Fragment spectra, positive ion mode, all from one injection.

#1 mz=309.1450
strong (>30%): 309.1459 [precursor] 291.1346 [C15H19N2O4+ loss of H2O]
medium (5-30%): 292.1191 [C15H18NO5+ loss of NH3] 291.0980 273.1230 [C15H17N2O3+ loss of 2 H2O] 263.1393 [C14H19N2O3+ loss of CH2O2] 247.1451 [C14H19N2O2+ loss of CH2O3] 224.1160 [C11H16N2O3+•] 223.1086 [C11H15N2O3+ loss of C4H6O2]
weak (<5%): 277.1192 [C14H17N2O4+ loss of CH4O] 274.1081 [C15H16NO4+ loss of H2O + NH3] 273.0863 265.1547 [C14H21N2O3+ loss of CO2] 263.1031 [C13H15N2O4+ loss of C2H6O] 249.1249 246.1136 [C14H16NO3+ loss of CH5NO2] 245.1263 220.0970 [C12H14NO3+ loss of C3H7NO2] 205.0993 204.1016 [C12H14NO2+] 147.0920 [C9H11N2+] 124.0759 [C7H10NO+]
ID: Composition C15H21N2O5+; not identified further. Elutes at 2.6 min.

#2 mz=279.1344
strong (>30%): 279.1353 [precursor]
medium (5-30%): 261.1237 [C14H17N2O3+ loss of H2O] 261.0872 247.1082 [C13H15N2O3+ loss of CH4O] 233.1307 229.0975 [C13H13N2O2+ loss of CH6O2] 193.1226 [C12H17O2+ loss of C2H2N2O2] 175.1115 [C12H15O+] 163.0869 [C9H11N2O+] 151.1121 [C10H15O+] 151.0757 [C9H11O2+] 149.0236 [C8H5O3+] 137.0601 [C8H9O2+] 135.0805 [C9H11O+] 133.1014 [C10H13+] 127.0755 [C7H11O2+] 123.0806 109.0651 [C7H9O+] 97.0649 [C6H9O+] 95.0493 [C6H7O+]
weak (<5%): 169.0865 [C9H13O3+] 93.0700 [C7H9+]
ID: Tentative composition C14H19N2O4+. Elutes at 2.6 min.

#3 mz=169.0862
strong (>30%): 123.0805 109.0649 [C7H9O+ loss of C2H4O2] 81.0701 [C6H9+ loss of C3H4O3]
medium (5-30%): 169.0860 [precursor] 111.0441 [C6H7O2+ loss of C3H6O] 79.0545 [C6H7+ loss of C3H6O3]
weak (<5%): 141.0911 127.0755 [C7H11O2+ loss of C2H2O]
ID: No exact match. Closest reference: Vanylglycol, COc1cc(C(O)CO)ccc1O ([M+H-H2O]+ 167.0703), shifted by +2.0157 (+H2). That gives C9H13O3+. Treat the relationship as a lead only. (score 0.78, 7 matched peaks). Elutes at 2.6 min.

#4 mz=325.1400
strong (>30%): 325.1409 [precursor] 307.1292 [C15H19N2O5+ loss of H2O]
medium (5-30%): 308.1120 307.1654 307.0911 293.1616 293.1149 290.1032 [C15H16NO5+ loss of H2O + NH3] 289.1179 [C15H17N2O4+ loss of 2 H2O] 280.1166 279.1338 [C14H19N2O4+ loss of CH2O2] 265.1185 [C13H17N2O4+ loss of C2H4O2] 263.1397 [C14H19N2O3+ loss of CH2O3] 262.1081 [C14H16NO4+ loss of CH5NO2] 261.1222 218.1176 [C13H16NO2+] 195.9622 161.0962 [C11H13O+] 140.0708 [C7H10NO2+] 129.0913 [C7H13O2+] 124.0760 [C7H10NO+] 99.0443 [C5H7O2+]
ID: Composition C15H21N2O6+; not identified further. Elutes at 2.6 min.

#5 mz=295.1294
strong (>30%): 295.1299 [precursor] 277.1184 [C14H17N2O4+ loss of H2O]
medium (5-30%): 278.1033 [C14H16NO5+ loss of NH3] 277.1549 259.1077 [C14H15N2O3+ loss of 2 H2O] 249.1250 235.1078 [C12H15N2O3+ loss of C2H4O2] 233.1303 232.0971 [C13H14NO3+ loss of CH5NO2] 231.1151 103.0392 [C4H7O3+] 99.0443 [C5H7O2+] 87.0443 [C4H7O2+] 86.0966 [C5H12N+]
weak (<5%): 277.0807 260.0919 [C14H14NO4+ loss of H2O + NH3] 250.1055 233.0943 189.0900 182.0812 [C9H12NO3+] 161.0959 [C11H13O+] 109.0652 [C7H9O+]
ID: Composition C14H19N2O5+; not identified further. Elutes at 2.6 min.

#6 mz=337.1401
strong (>30%): 337.1400 [precursor] 319.1290 [C16H19N2O5+ loss of H2O]
medium (5-30%): 320.1146 319.1667 319.0915 305.1138 [C15H17N2O5+ loss of CH4O] 301.1175 291.1324 277.1192 [C14H17N2O4+ loss of C2H4O2] 273.1208 [C12H19NO6+•]
weak (<5%): 302.1010 293.1506 [C15H21N2O4+ loss of CO2] 275.1390 [C15H19N2O3+ loss of CH2O3] 274.1062 255.1018 161.0960 [C11H13O+] 159.0809 [C11H11O+] 152.0704 [C8H10NO2+] 131.0856 [C10H11+] 124.0760 [C7H10NO+] 99.0445 [C5H7O2+] 87.0442 [C4H7O2+]
ID: Likely formula C16H20N2O6 ([M+H]+, ion C16H21N2O6+). Elutes at 2.6 min.

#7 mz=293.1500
strong (>30%): 293.1512 [precursor]
medium (5-30%): 275.1396 [C15H19N2O3+ loss of H2O] 275.1030 261.1228
weak (<5%): 276.1200 257.1297 [C15H17N2O2+ loss of 2 H2O] 249.1239 [C13H17N2O3+ loss of C2H4O] 247.1459 247.1072 [C13H15N2O3+ loss of C2H6O] 233.0918 [C12H13N2O3+ loss of C3H8O] 231.1500 [C14H19N2O+ loss of CH2O3] 231.1161 225.1130 [C12H17O4+ loss of C3H4N2] 183.1019 [C10H15O3+] 165.0911 [C10H13O2+] 139.0757 [C8H11O2+] 137.0963 [C9H13O+] 123.0807 109.0651 [C7H9O+] 99.0440 [C5H7O2+] 97.0651 [C6H9O+] 95.0493 [C6H7O+]
ID: Composition C15H21N2O4+; not identified further. May be an in-source fragment. Elutes at 2.7 min.

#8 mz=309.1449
strong (>30%): 309.1458 [precursor] 291.1345 [C15H19N2O4+ loss of H2O]
medium (5-30%): 292.1188 [C15H18NO5+ loss of NH3] 291.0977 273.1234 [C15H17N2O3+ loss of 2 H2O] 263.1397 [C14H19N2O3+ loss of CH2O2] 247.1451 [C14H19N2O2+ loss of CH2O3] 223.1088 [C11H15N2O3+ loss of C4H6O2]
weak (<5%): 277.1193 [C14H17N2O4+ loss of CH4O] 274.1082 [C15H16NO4+ loss of H2O + NH3] 265.1553 [C14H21N2O3+ loss of CO2] 264.1226 [C14H18NO4+ loss of CH3NO] 263.1008 249.1253 246.1129 [C14H16NO3+ loss of CH5NO2] 245.1278 218.1194 205.0993 204.1024 [C12H14NO2+] 203.1053 175.0749 [C11H11O2+] 124.0760 [C7H10NO+]
ID: Composition C15H21N2O5+; not identified further. Elutes at 2.7 min.

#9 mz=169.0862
strong (>30%): 123.0805 109.0649 [C7H9O+ loss of C2H4O2] 81.0701 [C6H9+ loss of C3H4O3]
medium (5-30%): 169.0859 [precursor] 111.0441 [C6H7O2+ loss of C3H6O] 79.0545 [C6H7+ loss of C3H6O3]
weak (<5%): 141.0911 127.0754 [C7H11O2+ loss of C2H2O]
ID: Level 3: related to the [M+H-H2O]+ ion of Vanylglycol, COc1cc(C(O)CO)ccc1O, with +H2 (+2.0157 Da). That gives C9H13O3+. The formula is firmer than the structure. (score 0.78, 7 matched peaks). Elutes at 2.7 min.

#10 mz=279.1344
strong (>30%): 279.1356 [precursor]
medium (5-30%): 261.1240 [C14H17N2O3+ loss of H2O] 247.1081 [C13H15N2O3+ loss of CH4O] 233.1303 193.1225 [C12H17O2+ loss of C2H2N2O2] 175.1115 [C12H15O+] 163.0868 [C9H11N2O+] 151.1120 [C10H15O+] 149.0236 [C8H5O3+] 135.0806 [C9H11O+] 133.1014 [C10H13+] 123.0806 107.0857 [C8H11+] 103.0392 [C4H7O3+] 97.0649 [C6H9O+] 93.0701 [C7H9+] 89.0599 87.0442 [C4H7O2+]
weak (<5%): 262.1080 [C14H16NO4+ loss of NH3] 261.0871 193.0858 [C11H13O3+ loss of C3H6N2O] 109.0653 [C7H9O+]
ID: Likely formula C14H18N2O4 ([M+H]+, ion C14H19N2O4+). Elutes at 2.7 min.

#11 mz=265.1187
strong (>30%): 265.1191 [precursor] 247.1083 [C13H15N2O3+ loss of H2O]
medium (5-30%): 248.0921 [C13H14NO4+ loss of NH3] 247.1446 229.0980 [C13H13N2O2+ loss of 2 H2O] 219.1149 203.1188 [C12H15N2O+ loss of CH2O3] 101.0599 [C5H9O2+]
weak (<5%): 248.1293 233.0928 229.1318 221.1284 [C12H17N2O2+ loss of CO2] 220.0970 [C12H14NO3+ loss of CH3NO] 202.0867 179.1061 [C11H15O2+ loss of C2H2N2O2] 137.0963 123.0807 119.0859 109.0651 [C7H9O+] 107.0858 87.0443 [C4H7O2+] 83.0494 [C5H7O+]
ID: Composition C13H17N2O4+; not identified further. Elutes at 2.7 min.

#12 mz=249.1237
strong (>30%): 249.1237 [precursor]
medium (5-30%): 231.1142 [C13H15N2O2+ loss of H2O]
weak (<5%): 231.1494 231.0795 204.1022 [C12H14NO2+ loss of CH3NO] 203.1209 189.1043 181.1221 [C11H17O2+ loss of C2N2O] 181.0863 [C10H13O3+ loss of C3H4N2] 161.0794 149.0600 [C9H9O2+] 139.0756 [C8H11O2+] 129.0545 [C6H9O3+] 123.0807 122.0725 [C8H10O+•] 121.0650 [C8H9O+] 111.0443 [C6H7O2+] 109.0651 [C7H9O+] 99.0441 [C5H7O2+] 95.0493 [C6H7O+] 93.0701 [C7H9+] 83.0494 [C5H7O+]
ID: Composition C13H17N2O3+; not identified further. Elutes at 2.7 min.

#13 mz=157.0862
strong (>30%): 139.0755 [C8H11O2+ loss of H2O] 111.0806 [C7H11O+ loss of CH2O2] 97.0649 [C6H9O+ loss of C2H4O2] 93.0700 [C7H9+ loss of CH2O2 + H2O]
medium (5-30%): 157.0862 [precursor] 121.0649 [C8H9O+ loss of 2 H2O] 99.0441 [C5H7O2+ loss of C3H6O] 95.0857 [C7H11+ loss of CH2O3] 85.0286 [C4H5O2+ loss of C4H8O] 79.0545 [C6H7+ loss of C2H6O3]
ID: Composition C8H13O3+; not identified further. Elutes at 2.7 min.

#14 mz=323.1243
strong (>30%): 323.1241 [precursor] 305.1134 [C15H17N2O5+ loss of H2O]
medium (5-30%): 306.0982 [C15H16NO6+ loss of NH3] 305.1494 291.1342 291.0981 [C14H15N2O5+ loss of CH4O] 287.1029 [C15H15N2O4+ loss of 2 H2O] 277.1181 [C14H17N2O4+ loss of CH2O2] 273.0878 [C14H13N2O4+ loss of CH6O2] 263.1026 [C13H15N2O4+ loss of C2H4O2] 261.1239 [C14H17N2O3+ loss of CH2O3] 260.0918 [C14H14NO4+ loss of CH5NO2] 259.1055 [C11H17NO6+•]
weak (<5%): 288.0869 [C15H14NO5+ loss of H2O + NH3] 287.1379 278.1028 [C14H16NO5+ loss of CH3NO] 273.1240 234.1132 [C13H16NO3+ loss of C2H3NO3] 218.0817 [C12H12NO3+] 173.0964 [C12H13O+] 131.0857 [C10H11+] 87.0443 [C4H7O2+]
ID: Composition C15H19N2O6+; not identified further. Elutes at 2.8 min.

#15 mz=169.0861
strong (>30%): 123.0805 109.0649 [C7H9O+ loss of C2H4O2] 81.0701 [C6H9+ loss of C3H4O3]
medium (5-30%): 169.0859 [precursor] 111.0441 [C6H7O2+ loss of C3H6O] 79.0545 [C6H7+ loss of C3H6O3]
weak (<5%): 141.0910 127.0754
ID: Composition C9H13O3+; not identified further. Elutes at 2.8 min.

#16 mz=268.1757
strong (>30%): 250.1080 223.1183 [C9H19O6+ loss of C2H7N] 117.0548 [C5H9O3+] 101.0599 [C5H9O2+]
medium (5-30%): 251.1407 250.1804 250.1450 250.0712 232.0961 224.1651 222.1120 208.1328 208.0965 206.1174 204.1020 190.0859 176.1069 145.0859 [C7H13O3+] 145.0498 [C6H9O4+] 133.0862 [C6H13O3+] 89.0598 [C4H9O2+] 87.0443 [C4H7O2+]
ID: Likely formula C11H22O6 ([M+NH4]+, ion C11H26NO6+). Elutes at 2.8 min.

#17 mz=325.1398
strong (>30%): 325.1407 [precursor] 307.1289 [C15H19N2O5+ loss of H2O]
medium (5-30%): 308.1117 307.1660 307.0905 293.1134 [C14H17N2O5+ loss of CH4O] 290.1034 [C15H16NO5+ loss of H2O + NH3] 289.1152 280.1179 [C14H18NO5+ loss of CH3NO] 279.1333 265.1180 [C13H17N2O4+ loss of C2H4O2] 262.1073 [C14H16NO4+ loss of CH5NO2] 261.1204 243.1009 218.1183 [C13H16NO2+] 201.0906 [C13H13O2+] 191.1060 [C12H15O2+] 173.0963 [C12H13O+] 138.0918 [C8H12NO+] 124.0760 [C7H10NO+] 109.0646 [C7H9O+] 99.0442 [C5H7O2+]
ID: Composition C15H21N2O6+; not identified further. Elutes at 2.8 min.

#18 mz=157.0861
strong (>30%): 111.0806 [C7H11O+ loss of CH2O2] 97.0649 [C6H9O+ loss of C2H4O2]
medium (5-30%): 139.0755 [C8H11O2+ loss of H2O] 95.0857 [C7H11+ loss of CH2O3] 93.0700 [C7H9+ loss of CH2O2 + H2O]
weak (<5%): 157.0862 [precursor] 121.0650 99.0441 79.0545 [C6H7+ loss of C2H6O3]
ID: Likely formula C8H12O3 ([M+H]+, ion C8H13O3+). Class: Lactones. Elutes at 2.9 min.
Chance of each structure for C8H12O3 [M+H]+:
0.07 4-(3-oxobutyl)oxolan-2-one, CC(=O)CCC1COC(=O)C1
0.07 5-(3-oxobutyl)oxolan-2-one, CC(=O)CCC1CCC(=O)O1
0.06 5,5-dimethyl-3,3a,6,6a-tetrahydrofuro[3,2-b]furan-2-one, CC1(C)CC2OC(=O)CC2O1
0.80 none of these

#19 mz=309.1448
strong (>30%): 309.1455 [precursor] 291.1341 [C15H19N2O4+ loss of H2O]
medium (5-30%): 292.1191 [C15H18NO5+ loss of NH3] 291.0976 274.1078 [C15H16NO4+ loss of H2O + NH3] 273.1230 [C15H17N2O3+ loss of 2 H2O] 263.1389 [C14H19N2O3+ loss of CH2O2] 247.1454 [C14H19N2O2+ loss of CH2O3] 246.1135 [C14H16NO3+ loss of CH5NO2] 120.0809 [C8H10N+]
weak (<5%): 292.0823 277.1189 [C14H17N2O4+ loss of CH4O] 264.1234 [C14H18NO4+ loss of CH3NO] 263.1003 245.1274 245.0824 204.1026 [C12H14NO2+] 161.0964 [C11H13O+] 147.0811 [C10H11O+] 136.0762 [C8H10NO+] 133.1014 [C10H13+] 124.0759 [C7H10NO+]
ID: Composition C15H21N2O5+; not identified further. Elutes at 2.9 min.

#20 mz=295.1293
strong (>30%): 295.1302 [precursor] 277.1181 [C14H17N2O4+ loss of H2O] 86.0967 [C5H12N+]
medium (5-30%): 278.1037 [C14H16NO5+ loss of NH3] 277.1551 277.0821 259.1067 250.1075 [C13H16NO4+ loss of CH3NO] 249.1232 [C13H17N2O3+ loss of CH2O2] 233.1313 232.0979 [C13H14NO3+ loss of CH5NO2] 231.1134 [C13H15N2O2+ loss of CH2O2 + H2O] 203.0690 189.0905 [C12H13O2+] 182.0815 [C9H12NO3+] 165.0546 [C9H9O3+] 161.0966 [C11H13O+] 136.0758 [C8H10NO+] 121.1014 109.0656 [C7H9O+] 99.0443 [C5H7O2+] 93.0703 [C7H9+]
ID: Likely formula C14H18N2O5 ([M+H]+, ion C14H19N2O5+). Elutes at 2.9 min.

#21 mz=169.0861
strong (>30%): 123.0806 109.0650 [C7H9O+ loss of C2H4O2] 81.0702 [C6H9+ loss of C3H4O3]
medium (5-30%): 169.0858 [precursor] 151.0757 [C9H11O2+ loss of H2O] 127.0756 [C7H11O2+ loss of C2H2O] 111.0442 [C6H7O2+ loss of C3H6O] 79.0545 [C6H7+ loss of C3H6O3]
weak (<5%): 141.0912 95.0856
ID: Level 3: related to the [M+H-H2O]+ ion of Vanylglycol, COc1cc(C(O)CO)ccc1O, with +H2 (+2.0157 Da). That gives C9H13O3+. The scaffold is a hypothesis. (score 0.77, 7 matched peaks). Elutes at 2.9 min.

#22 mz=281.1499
strong (>30%): 281.1507 [precursor]
medium (5-30%): 263.1396 [C14H19N2O3+ loss of H2O] 263.1031 147.0917 [C9H11N2+] 87.0443 [C4H7O2+]
weak (<5%): 264.1225 [C14H18NO4+ loss of NH3] 263.0660 249.1222 246.1125 [C14H16NO3+ loss of H2O + NH3] 245.1318 236.0934 235.1086 [C12H15N2O3+ loss of C2H6O] 235.0718 218.1173 [C13H16NO2+ loss of CH5NO2] 217.0868 [C13H13O3+ loss of CH8N2O] 192.1022 [C11H14NO2+ loss of C3H7NO2] 189.0909 [C12H13O2+ loss of C2H8N2O2] 175.1117 [C12H15O+] 175.0748 [C11H11O2+] 147.0807 [C10H11O+] 119.0858 [C9H11+] 107.0855 [C8H11+]
ID: Composition C14H21N2O4+; not identified further. Elutes at 2.9 min.

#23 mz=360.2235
strong (>30%): 87.0443 [C4H7O2+]
medium (5-30%): 219.1232 175.0971 [C8H15O4+] 131.0706 [C6H11O3+] 113.0600 [C6H9O2+] 89.0599 [C4H9O2+]
weak (<5%): 307.1759 [C14H27O7+ loss of 2 H2O + NH3] 133.0862 95.0493
ID: Composition C14H34NO9+; not identified further. Another ion of the same compound would help confirm this. Elutes at 2.9 min.

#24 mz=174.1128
strong (>30%): 97.0649 [C6H9O+ loss of C2H7NO2]
medium (5-30%): 157.0862 [C8H13O3+ loss of NH3] 146.0602 139.0755 [C8H11O2+ loss of H2O + NH3] 111.0806 [C7H11O+ loss of CH5NO2]
ID: Likely formula C8H12O3 ([M+NH4]+, ion C8H16NO3+). Elutes at 2.9 min.

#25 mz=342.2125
strong (>30%): 87.0443 [C4H7O2+]
medium (5-30%): 297.1551 [C12H25O8+ loss of C2H7N] 219.1228 177.1124 [C8H17O4+] 175.0970 [C8H15O4+] 133.0861 [C6H13O3+] 131.0705 [C6H11O3+] 113.0599 [C6H9O2+] 103.0392 [C4H7O3+] 89.0599 [C4H9O2+]
weak (<5%): 324.1095 306.0987 278.1039 269.1600 [C11H25O7+ loss of C3H7NO] 147.0653
ID: Likely formula C14H28O8 ([M+NH4]+, ion C14H32NO8+). Elutes at 2.9 min.
Chance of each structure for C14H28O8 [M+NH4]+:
0.13 CCOC(=O)COCCOCCOCCOCCOCCO
0.09 formylmethyl hexaethylene glycol, O=CCOCCOCCOCCOCCOCCOCCO
0.78 none of these

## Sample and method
Source given for the study: environmental samples
Acquired on: Q Exactive
Sample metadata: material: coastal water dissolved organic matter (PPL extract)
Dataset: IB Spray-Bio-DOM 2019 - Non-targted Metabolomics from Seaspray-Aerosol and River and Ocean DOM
